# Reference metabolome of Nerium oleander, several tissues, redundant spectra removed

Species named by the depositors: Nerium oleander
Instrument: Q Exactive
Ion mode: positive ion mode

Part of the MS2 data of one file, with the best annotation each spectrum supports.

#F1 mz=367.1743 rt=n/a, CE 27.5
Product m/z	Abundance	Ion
69.0340	999	C4H5O+
107.0856	687	C8H11+
95.0857	683	C7H11+
81.0702	582	C6H9+
119.0855	381	C9H11+
93.0701	371	C7H9+
105.0700	368	C8H9+
55.0550	329	C4H7+
349.1635	306	C19H25O6+ (H2O lost)
97.0650	305	C6H9O+
85.0286	302	C4H5O2+
91.0544	267	C7H7+
69.0704	254	C5H9+
121.1010	252	C9H13+
67.0548	246	C5H7+
79.0546	240	C6H7+
109.1013	233	C8H13+
367.1756	213	C19H27O7+ (precursor)
81.0339	210	C5H5O+
263.1637	208	C16H23O3+ (C3H4O4 lost)
245.1518	206
135.1161	191	C10H15+
109.0649	185	C7H9O+
177.1267	181	C12H17O+ (C7H10O6 lost)
111.0803	176	C7H11O+
165.1270	169	C11H17O+
131.0850	165	C10H11+
147.1167	165	C11H15+
159.1163	163	C12H15+
133.1009	162	C10H13+
83.0860	161	C6H11+
97.0284	161	C5H5O2+
157.1011	158	C12H13+
83.0496	148	C5H7O+
87.0079	139	C3H3O3+
161.1320	135	C12H17+
Assignment: Ion formula C19H27O7+; adduct and structure open. Confidence 0.99.

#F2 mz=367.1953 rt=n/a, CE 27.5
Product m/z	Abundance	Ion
81.0702	999	C6H9+
187.1323	780	C10H19O3+ (C6H12O6 lost)
71.0496	377	C4H7O+
85.0287	297	C4H5O2+
123.1166	297	C9H15+
151.1113	295	C10H15O+
169.1217	287	C10H17O2+ (C6H14O7 lost)
109.1012	228	C8H13+
107.0856	195	C8H11+
69.0704	166	C5H9+
157.1218	157	C9H17O2+
79.0546	151	C6H7+
139.1113	130	C9H15O+
69.0340	96	C4H5O+
111.1168	95	C8H15+
97.0288	85	C5H5O2+
97.0649	77	C6H9O+
67.0548	67	C5H7+
93.0699	62	C7H9+
99.0805	62	C6H11O+
111.0802	52	C7H11O+
133.1011	51	C10H13+
81.0338	48	C5H5O+
83.0495	47	C5H7O+
83.0859	45	C6H11+
57.0340	44	C3H5O+
127.0387	44	C6H7O3+
145.0493	43	C6H9O4+
205.1432	43	C10H21O4+ (C6H10O5 lost)
55.0549	41	C4H7+
95.0857	41	C7H11+
109.0646	41	C7H9O+
53.0393	35
121.1012	35
61.0290	34
98.9755	34
Assignment: Likely formula C16H30O9 ([M+H]+, ion C16H31O9+). Confidence 0.97.

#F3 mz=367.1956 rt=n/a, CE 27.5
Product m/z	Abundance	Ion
81.0702	999	C6H9+
169.1220	724	C10H17O2+ (C6H14O7 lost)
123.1165	717	C9H15+
71.0496	487	C4H7O+
151.1113	467	C10H15O+
83.0496	465	C5H7O+
107.0856	404	C8H11+
109.1012	351	C8H13+
85.0288	341	C4H5O2+
93.0702	302	C7H9+
105.0699	270	C8H9+
67.0547	256	C5H7+
69.0704	255	C5H9+
95.0858	216	C7H11+
133.1008	198	C10H13+
95.0493	184	C6H7O+
109.0648	178	C7H9O+
69.0341	153	C4H5O+
91.0543	139	C7H7+
55.0549	121	C4H7+
79.0545	118	C6H7+
89.0598	109	C4H9O2+
55.0186	103	C3H3O+
81.0341	96	C5H5O+
97.0285	68	C5H5O2+
121.1007	65	C9H13+
223.0591	64
187.1328	63	C10H19O3+ (C6H12O6 lost)
111.0804	59	C7H11O+
157.0645	54	C11H9O+
57.0341	50	C3H5O+
99.0440	50	C5H7O2+
139.1116	48	C9H15O+
85.0651	46	C5H9O+
123.0804	46	C8H11O+
157.1223	46	C9H17O2+
Assignment: Likely formula C16H30O9 ([M+H]+, ion C16H31O9+). Confidence 0.93.

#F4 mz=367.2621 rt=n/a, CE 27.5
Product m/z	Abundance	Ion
105.0699	999	C8H9+
119.0854	873	C9H11+
93.0701	823	C7H9+
91.0545	734	C7H7+
145.1007	606	C11H13+
131.0853	590	C10H11+
81.0703	536	C6H9+
95.0857	521	C7H11+
107.0856	513	C8H11+
157.1007	493	C12H13+
133.1008	479	C10H13+
79.0546	459	C6H7+
143.0853	458	C11H11+
121.1010	434	C9H13+
67.0548	423	C5H7+
95.0493	395	C6H7O+
159.1163	320	C12H15+
109.1013	313	C8H13+
161.0956	308	C11H13O+
55.0550	279	C4H7+
69.0704	251	C5H9+
142.0775	250	C11H10+•
117.0698	223	C9H9+
171.1161	220	C13H15+ (C12H20O2 lost)
183.1166	195	C14H15+ (C11H20O2 lost)
129.0694	186	C10H9+
156.0931	176	C12H12+•
169.1008	175	C13H13+ (C12H22O2 lost)
173.1322	169	C13H17+ (C12H18O2 lost)
209.1319	165	C16H17+ (C9H18O2 lost)
155.0850	154	C12H11+
197.1317	154	C15H17+ (C10H18O2 lost)
135.0800	153	C9H11O+
185.1321	150	C14H17+ (C11H18O2 lost)
144.0931	147	C11H12+•
135.1166	133	C10H15+
Assignment: Ion formula C25H35O2+; adduct and structure open. Likely class: Prenol lipids. Confidence 0.99.
Ranked candidates: 0.19 CC(C=O)=CC=CC=C(C)C=CC=C(C)C=CC1C(C)=CC(O)CC1(C)C as [M+H]+; 0.08 CC(C=O)=CC=CC=C(C)C=CC=C(C)C=CC1(O)C(C)(C)CCCC1(C)O as [M+H-H2O]+; 0.73 other

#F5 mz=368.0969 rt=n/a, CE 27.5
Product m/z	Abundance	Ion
178.0493	999	C9H8NO3+ (C7H10O6 lost)
206.0442	834	C10H8NO4+ (C6H10O5 lost)
132.0440	83	C8H6NO+
85.0288	69	C4H5O2+
69.0340	25
97.0285	23
Assignment: Ion formula C16H18NO9+; adduct and structure open. Confidence 1.00.

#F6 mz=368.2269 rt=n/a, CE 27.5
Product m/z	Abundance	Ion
153.1269	999	C10H17O+
135.1164	523	C10H15+
81.0702	460	C6H9+
93.0700	456	C7H9+
107.0855	430	C8H11+
69.0704	415	C5H9+
71.0496	363
85.0287	328	C4H5O2+
177.0539	234
145.0280	207
97.0648	177	C6H9O+
95.0857	164	C7H11+
83.0858	153
109.1010	145	C8H13+
55.0549	130	C4H7+
171.1375	116	C10H19O2+ (C6H15NO6 lost)
79.0546	110	C6H7+
117.0331	89
67.0549	79	C5H7+
97.0285	79	C5H5O2+
69.0340	76	C4H5O+
91.0545	74	C7H7+
73.0650	61	C4H9O+
57.0704	58	C4H9+
119.0853	54	C9H11+
125.1320	54
57.0340	50
105.0699	49	C8H9+
145.0489	45	C6H9O4+
149.0594	42
127.0387	41	C6H7O3+
59.0496	40	C3H7O+
61.0290	21	C2H5O2+
127.1114	21	C8H15O+
81.0337	20
111.0800	20	C7H11O+
Assignment: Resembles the [M+NH4]+ spectrum of 2-(hydroxymethyl)-6-(6-hydroxy-6-methyl-3-propan-2-ylcyclohex-3-en-1-yl)oxyoxane-3,4,5-triol (CC(C)C1=CCC(C)(O)C(OC2OC(CO)C(O)C(O)C2O)C1, m/z 350.2173); the precursor differs by +H2O. Ion formula C16H34NO8+. The link is tentative.

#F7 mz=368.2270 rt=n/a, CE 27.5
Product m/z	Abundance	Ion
85.0287	999	C4H5O2+
145.0491	239	C6H9O4+
97.0285	231	C5H5O2+
69.0340	230	C4H5O+
127.0387	188	C6H7O3+
61.0290	141	C2H5O2+
69.0704	112	C5H9+
81.0339	101	C5H5O+
109.0285	80	C6H5O2+
57.0341	79	C3H5O+
143.1428	74	C9H19O+
91.0389	56	C3H7O3+
163.0594	56	C6H11O5+
73.0288	50	C3H5O2+
99.0441	46	C5H7O2+
83.0858	45	C6H11+
87.0442	34
55.0185	33
53.0393	28
71.0496	25
Assignment: Likely formula C16H30O8 ([M+NH4]+, ion C16H34NO8+). Likely class: Fatty Acyls. Confidence 0.99.

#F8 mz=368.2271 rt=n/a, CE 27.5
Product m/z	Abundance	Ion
135.1164	999	C10H15+
153.1270	796	C10H17O+
107.0856	541	C8H11+
85.0288	512	C4H5O2+
93.0699	415	C7H9+
109.1011	353	C8H13+
95.0857	240	C7H11+
97.0650	236	C6H9O+
81.0701	209	C6H9+
69.0340	180	C4H5O+
189.0746	173
69.0705	165	C5H9+
153.0905	162
171.1008	146
71.0496	135	C4H7O+
83.0495	134	C5H7O+
97.0286	123	C5H5O2+
67.0548	119	C5H7+
125.0594	116
153.0543	113
127.0387	111	C6H7O3+
171.0643	98
111.0441	93
125.0962	90	C8H13O+
81.0337	84	C5H5O+
145.0497	81	C6H9O4+
109.0289	74	C6H5O2+
55.0549	54	C4H7+
79.0546	53	C6H7+
99.0442	52	C5H7O2+
61.0290	51	C2H5O2+
163.0600	50	C6H11O5+
109.0647	49	C7H9O+
57.0341	47	C3H5O+
111.0802	44	C7H11O+
170.1248	43
Assignment: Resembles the [M+NH4]+ spectrum of 2-[(2E)-4-hydroxy-3,7-dimethylocta-2,6-dienoxy]-6-(hydroxymethyl)oxane-3,4,5-triol (CC(C)=CCC(O)C(C)=CCOC1OC(CO)C(O)C(O)C1O, m/z 350.2173); the precursor differs by +H2O. That gives C16H34NO8+. The scaffold is a hypothesis.

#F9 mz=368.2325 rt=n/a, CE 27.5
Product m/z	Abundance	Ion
105.0336	999	C7H5O+
162.0908	621	C10H12NO+
368.2319	279	C22H30N3O2+ (precursor)
134.0598	74	C8H8NO+
176.1061	50	C11H14NO+ (C11H16N2O lost)
207.1478	25
Assignment: Likely formula C22H29N3O2 ([M+H]+, ion C22H30N3O2+). Confidence 0.74.
Ranked candidates for C22H29N3O2 [M+H]+: 0.28 CCN(CC)CCCN(CC(=O)Nc1ccccc1)C(=O)c1ccccc1; 0.72 other

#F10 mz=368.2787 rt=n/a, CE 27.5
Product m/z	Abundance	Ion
72.0449	999	C3H6NO+
202.1792	487	C11H24NO2+ (C10H14O2 lost)
184.1690	285	C11H22NO+ (C10H16O3 lost)
280.1901	246	C16H26NO3+ (C5H12O lost)
55.0548	206	C4H7+
123.0439	194	C7H7O2+
93.0701	175	C7H9+
91.0545	100	C7H7+
121.1011	100	C9H13+
149.0959	87	C10H13O+
131.0853	82	C10H11+
95.0853	77	C7H11+
97.0283	77	C5H5O2+
111.0437	74	C6H7O2+
79.0541	66	C6H7+
81.0703	62	C6H9+
114.0913	60	C6H12NO+
121.0644	55	C8H9O+
67.0548	54	C5H7+
55.0185	47	C3H3O+
114.9561	47
57.0704	46	C4H9+
119.0854	44	C9H11+
105.0371	43
83.0497	42	C5H7O+
116.9843	41
175.1426	39
178.1644	38
Assignment: Ion formula C21H38NO4+; adduct and structure open. Confidence 0.99.

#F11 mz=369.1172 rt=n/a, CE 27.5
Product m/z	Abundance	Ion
145.0280	999	C9H5O2+
177.0540	962	C10H9O3+ (C7H12O6 lost)
117.0334	507	C8H5O+
149.0593	185	C9H9O2+
89.0388	146	C7H5+
85.0287	58
135.0435	37	C8H7O2+
207.1369	36
134.0357	34
189.1269	33
123.1165	32
91.0544	22	C7H7+
109.1012	20
Assignment: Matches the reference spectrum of 3-O-Feruloylquinic acid. Formula C17H20O9, ion [M+H]+, structure COc1cc(C=CC(=O)OC2CC(O)(C(=O)O)CC(O)C2O)ccc1O. Alternative with the same formula: 4-Feruloylquinic acid (COc1cc(C=CC(=O)OC2C(O)CC(O)(C(=O)O)CC2O)ccc1O).

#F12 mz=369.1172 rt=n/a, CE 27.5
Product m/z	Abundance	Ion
177.0540	999	C10H9O3+ (C7H12O6 lost)
145.0280	877	C9H5O2+
117.0333	412	C8H5O+
149.0593	142	C9H9O2+
89.0388	107	C7H5+
95.0856	42
149.0954	40
189.1267	32
134.0358	26
207.1364	26
135.0436	23	C8H7O2+
119.0852	22
85.0287	20
Assignment: Neutral formula C17H20O9 ([M+H]+); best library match 4-Feruloylquinic acid, SMILES COc1cc(C=CC(=O)OC2C(O)CC(O)(C(=O)O)CC2O)ccc1O. Could also be 3-O-Feruloylquinic acid (COc1cc(C=CC(=O)OC2CC(O)(C(=O)O)CC(O)C2O)ccc1O). (Organic oxygen compounds > Organooxygen compounds)

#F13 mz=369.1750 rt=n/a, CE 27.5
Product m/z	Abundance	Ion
85.0288	999	C4H5O2+
69.0341	834	C4H5O+
97.0286	545	C5H5O2+
87.0444	439	C4H7O2+
133.0493	389	C5H9O4+
115.0389	376	C5H7O3+
57.0342	327	C3H5O+
163.0385	278	C9H7O3+
145.0491	175	C6H9O4+
127.0387	160	C6H7O3+
98.0965	130
177.0539	104	C10H9O3+ (C5H20O7 lost)
135.0438	100	C8H7O2+
61.0290	89	C2H5O2+
81.0340	83	C5H5O+
59.0498	81	C3H7O+
99.0441	78	C5H7O2+
109.0284	76	C6H5O2+
153.1272	75	C10H17O+
95.0856	69	C7H11+
69.0704	60	C5H9+
73.0287	60	C3H5O2+
145.0279	60	C9H5O2+
55.0549	59	C4H7+
75.0445	59	C3H7O2+
89.0387	57	C7H5+
93.0699	57	C7H9+
71.0496	53	C4H7O+
81.0702	52	C6H9+
163.0598	52	C6H11O5+
83.0495	49	C5H7O+
164.0417	49
107.0856	47	C8H11+
55.0185	45	C3H3O+
97.0651	45	C6H9O+
109.1013	45	C8H13+
Assignment: Likely formula C15H28O10 ([M+H]+, ion C15H29O10+). Confidence 0.94.

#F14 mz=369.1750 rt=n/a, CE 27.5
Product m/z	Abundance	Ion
85.0288	999	C4H5O2+
69.0341	834	C4H5O+
97.0286	545	C5H5O2+
87.0444	439	C4H7O2+
133.0493	389	C5H9O4+
115.0389	376	C5H7O3+
57.0342	327	C3H5O+
163.0385	278	C9H7O3+
145.0491	175	C6H9O4+
127.0387	160	C6H7O3+
98.0965	130
177.0539	104	C10H9O3+ (C5H20O7 lost)
135.0438	100	C8H7O2+
61.0290	89	C2H5O2+
81.0340	83	C5H5O+
59.0498	81	C3H7O+
99.0441	78	C5H7O2+
109.0284	76	C6H5O2+
153.1272	75	C10H17O+
95.0856	69	C7H11+
69.0704	60	C5H9+
73.0287	60	C3H5O2+
145.0279	60	C9H5O2+
55.0549	59	C4H7+
75.0445	59	C3H7O2+
89.0387	57	C7H5+
93.0699	57	C7H9+
71.0496	53	C4H7O+
81.0702	52	C6H9+
163.0598	52	C6H11O5+
83.0495	49	C5H7O+
164.0417	49
107.0856	47	C8H11+
55.0185	45	C3H3O+
97.0651	45	C6H9O+
109.1013	45	C8H13+
Assignment: Likely formula C15H28O10 ([M+H]+, ion C15H29O10+). Confidence 0.94.

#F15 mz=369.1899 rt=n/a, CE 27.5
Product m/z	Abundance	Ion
189.1269	999	C13H17O+ (C6H12O6 lost)
149.0957	962	C10H13O+
207.1374	782	C13H19O2+ (C6H10O5 lost)
151.1114	749	C10H15O+
174.1034	561	C12H14O+•
85.0288	546	C4H5O2+
105.0700	441	C8H9+
119.0854	392	C9H11+
133.1010	374	C10H13+
69.0340	367	C4H5O+
163.1112	358	C11H15O+
177.0538	268	C10H9O3+ (C9H20O4 lost)
191.1425	257	C13H19O+ (C6H10O6 lost)
159.0802	252	C11H11O+
97.0286	241	C5H5O2+
145.0280	217	C9H5O2+
121.1010	214	C9H13+
161.1319	202	C12H17+
107.0857	200	C8H11+
147.1164	182	C11H15+
156.0931	181	C12H12+•
171.1164	178	C13H15+ (C6H14O7 lost)
83.0496	156	C5H7O+
109.0283	155	C6H5O2+
123.0804	155	C8H11O+
93.0700	150	C7H9+
137.0956	150	C9H13O+
145.1009	146	C11H13+
91.0543	143	C7H7+
161.0957	130	C11H13O+
147.0801	124	C10H11O+
81.0340	116	C5H5O+
117.0336	112	C8H5O+
127.0385	110	C6H7O3+
81.0704	108	C6H9+
131.0854	104	C10H11+
Assignment: Ion formula C19H29O7+; adduct and structure open. Confidence 0.99.

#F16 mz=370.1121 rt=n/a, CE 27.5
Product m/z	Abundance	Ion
133.0281	999	C8H5O2+
111.0440	952	C6H7O2+
83.0495	755	C5H7O+
179.0333	662	C9H7O4+ (C7H13NO5 lost)
129.0543	353	C6H9O3+
139.0385	320	C7H7O3+
95.0493	316	C6H7O+
105.0336	303	C7H5O+
67.0548	286	C5H7+
85.0287	272	C4H5O2+
93.0337	268	C6H5O+
157.0491	189	C7H9O4+
107.0491	184	C7H7O+
123.0438	180	C7H7O2+
69.0341	163	C4H5O+
335.0754	157	C16H15O8+ (H2O + NH3 lost)
151.0388	147	C8H7O3+
161.0228	140	C9H5O3+
65.0391	137	C5H5+
77.0389	132	C6H5+
307.0800	114	C15H15O7+ (CH5NO2 lost)
353.0866	114	C16H17O9+ (NH3 lost)
121.0286	109	C7H5O2+
55.0549	94	C4H7+
163.0381	74	C9H7O3+
135.0437	62	C8H7O2+
175.0599	59	C7H11O5+ (C9H9NO4 lost)
97.0287	56	C5H5O2+
68.9976	44	C3HO2+
98.9754	41
208.0960	41	C11H14NO3+ (C5H6O6 lost)
109.0285	25
115.0392	23
87.0444	21
105.0702	21
Assignment: Ion formula C16H20NO9+; adduct and structure open. Confidence 0.99.

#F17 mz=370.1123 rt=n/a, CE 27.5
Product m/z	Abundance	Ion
179.0333	999	C9H7O4+ (C7H13NO5 lost)
133.0281	624	C8H5O2+
107.0492	359	C7H7O+
161.0228	323	C9H5O3+
111.0440	284	C6H7O2+
151.0386	279	C8H7O3+
83.0495	213	C5H7O+
105.0336	160	C7H5O+
123.0438	146	C7H7O2+
95.0493	145	C6H7O+
67.0548	142	C5H7+
139.0385	133	C7H7O3+
129.0544	102	C6H9O3+
93.0337	94	C6H5O+
85.0287	80	C4H5O2+
147.0436	78	C9H7O2+
175.0594	75	C7H11O5+ (C9H9NO4 lost)
157.0493	74	C7H9O4+
65.0392	51	C5H5+
69.0341	51	C4H5O+
121.0283	47	C7H5O2+
79.0547	38
353.0861	29
109.0284	28
119.0489	23
55.0548	22
Assignment: Ion formula C16H20NO9+; adduct and structure open. Confidence 1.00.

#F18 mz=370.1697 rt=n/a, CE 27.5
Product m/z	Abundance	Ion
115.0389	999	C5H7O3+
85.0288	982	C4H5O2+
127.0387	369	C6H7O3+
87.0444	368	C4H7O2+
69.0341	337	C4H5O+
145.0492	297	C6H9O4+
97.0285	259	C5H5O2+
277.0908	258	C11H17O8+ (C3H11NO2 lost)
133.0491	222	C5H9O4+
81.0339	167	C5H5O+
109.0284	124	C6H5O2+
61.0290	100	C2H5O2+
73.0289	92	C3H5O2+
163.0383	86	C9H7O3+
57.0342	80	C3H5O+
259.0806	75	C11H15O7+ (C3H13NO3 lost)
99.0441	64	C5H7O2+
163.0593	63	C6H11O5+
153.0539	61	C8H9O3+
91.0393	55	C3H7O3+
71.0496	31
55.0185	29
53.0393	28
103.0390	26
133.0280	26
147.0439	24
179.0332	24
101.0233	21
Assignment: Likely formula C14H24O10 ([M+NH4]+, ion C14H28NO10+). Confidence 0.98.
